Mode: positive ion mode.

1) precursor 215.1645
55.0548=6 (C4H7+)
67.0547=11 (C5H7+)
69.0703=30 (C5H9+)
71.0495=9 (C4H7O+)
73.0651=5 (C4H9O+)
74.0967=5
79.0544=8 (C6H7+)
80.9481=13
81.0701=42 (C6H9+)
83.0857=35 (C6H11+)
85.0650=6 (C5H9O+)
87.0806=10 (C5H11O+)
93.0701=9 (C7H9+)
95.0857=100 (C7H11+)
96.0889=7
97.0650=7 (C6H9O+)
97.1014=9 (C7H13+)
105.0702=7 (C8H9+)
109.1015=29 (C8H13+)
119.0860=9 (C9H11+)
121.1016=18 (C9H13+)
133.1016=9 (C10H13+)
151.1485=36 (C11H19+)
151.9418=8
161.1327=25 (C12H17+)
162.1362=5
169.1590=7 (C11H21O+)
215.1645=54 (C12H23O3+ precursor)
Call: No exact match. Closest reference: Dodecanedioic acid, O=C(O)CCCCCCCCCCC(=O)O ([M+H-H2O]+ 213.1485), shifted by +2.0157 (+H2). Ion formula C12H23O3+. Most simply two more hydrogens (a reduced form), position undetermined. The link is tentative. RT 4.0 min.

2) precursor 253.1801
55.0547=15 (C4H7+)
57.0340=29 (C3H5O+)
57.0704=14 (C4H9+)
67.0546=39 (C5H7+)
69.0702=22 (C5H9+)
71.0494=17 (C4H7O+)
81.0700=70 (C6H9+)
83.0857=20 (C6H11+)
85.0649=22 (C5H9O+)
91.0543=16 (C7H7+)
93.0700=44 (C7H9+)
95.0492=72 (C6H7O+)
95.0856=66 (C7H11+)
97.0650=24 (C6H9O+)
97.1014=17 (C7H13+)
105.0700=15 (C8H9+)
107.0857=26 (C8H11+)
109.1014=39 (C8H13+)
119.0859=23 (C9H11+)
121.1016=20 (C9H13+)
123.1171=15 (C9H15+)
133.1017=28 (C10H13+)
135.1172=14 (C10H15+)
159.1169=15 (C12H15+)
235.1694=91 (C15H23O2+)
236.1724=15
236.2011=19
253.1797=100 (C15H25O3+ precursor)
Call: Ion formula C15H25O3+; adduct and structure open. RT 4.1 min.

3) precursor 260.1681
55.0184=22 (C3H3O+)
55.0547=4 (C4H7+)
58.9955=4
67.0546=5 (C5H7+)
69.0702=6 (C5H9+)
76.0218=5 (C2H6NS+)
81.0701=15 (C6H9+)
83.0857=9 (C6H11+)
86.9900=3
87.0264=9 (C4H7S+)
90.9767=7
95.0856=16 (C7H11+)
97.1013=3
101.0421=6 (C5H9S+)
113.0599=100 (C6H9O2+)
114.0634=6
156.1748=28 (C10H22N+)
157.1780=3
171.1204=3
214.1628=11 (C12H24NS+)
243.1415=25 (C13H23O2S+)
244.1448=5
260.1681=41 (C13H26NO2S+ precursor)
Call: Likely formula C13H25NO2S ([M+H]+, ion C13H26NO2S+). Class: Carboxylic acids and derivatives. RT 4.1 min.
Structure candidates for C13H25NO2S [M+H]+, most likely first: 2-nonyl-1,3-thiazolidine-4-carboxylic acid, CCCCCCCCCC1NC(C(=O)O)CS1, p=0.43 | other, p=0.57

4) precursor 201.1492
55.0548=5 (C4H7+)
59.0497=11 (C3H7O+)
67.0546=18 (C5H7+)
69.0703=4
71.0495=5 (C4H7O+)
81.0701=42 (C6H9+)
83.0857=27 (C6H11+)
85.0649=3
93.0702=20 (C7H9+)
95.0856=9 (C7H11+)
97.1013=4 (C7H13+)
105.0702=5 (C8H9+)
107.0857=10 (C8H11+)
109.1014=12 (C8H13+)
114.0552=9
123.1171=100 (C9H15+)
124.1205=12
131.9747=12
133.1017=36 (C10H13+)
134.1048=4
142.0502=9
155.9749=5
160.0604=5
161.0963=8
169.1227=4
187.1335=42 (C10H19O3+)
188.1367=4
201.1490=3 (C11H21O3+ precursor)
Call: Likely formula C11H20O3 ([M+H]+, ion C11H21O3+). RT 4.1 min.
Structure candidates for C11H20O3 [M+H]+, most likely first: Methyl 9-oxodecanoate, COC(=O)CCCCCCCC(C)=O, p=0.43 | methyl (2S,4S,6R)-2,4,6-trimethyl-7-oxoheptanoate, COC(=O)C(C)CC(C)CC(C)C=O, p=0.05 | other, p=0.52

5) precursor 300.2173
55.0547=6 (C4H7+)
58.0656=100
67.0546=9 (C5H7+)
74.0966=7
80.9481=7
81.0700=12 (C6H9+)
83.0855=6 (C6H11+)
91.0543=6 (C7H7+)
93.0700=6 (C7H9+)
95.0856=22 (C7H11+)
107.0856=8 (C8H11+)
109.1012=8 (C8H13+)
113.0599=7 (C6H9O2+)
121.1014=7 (C9H13+)
123.1170=8 (C9H15+)
130.0865=6
133.1014=7 (C10H13+)
135.0809=5 (C9H11O+)
135.1171=9 (C10H15+)
140.1440=41
175.1122=5
195.1752=7 (C13H23O+)
201.1649=6 (C15H21+)
226.0577=5
237.1849=10 (C15H25O2+)
263.7332=6
265.1798=44 (C16H25O3+)
283.1906=29 (C16H27O4+)
Call: Ion formula C16H30NO4+; adduct and structure open. RT 4.1 min.

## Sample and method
Source: Mus musculus
Mass spectrometer: Q Exactive
Study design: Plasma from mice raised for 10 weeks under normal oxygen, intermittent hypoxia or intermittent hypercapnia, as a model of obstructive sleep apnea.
Material: blood plasma
Time: 10 weeks
Title: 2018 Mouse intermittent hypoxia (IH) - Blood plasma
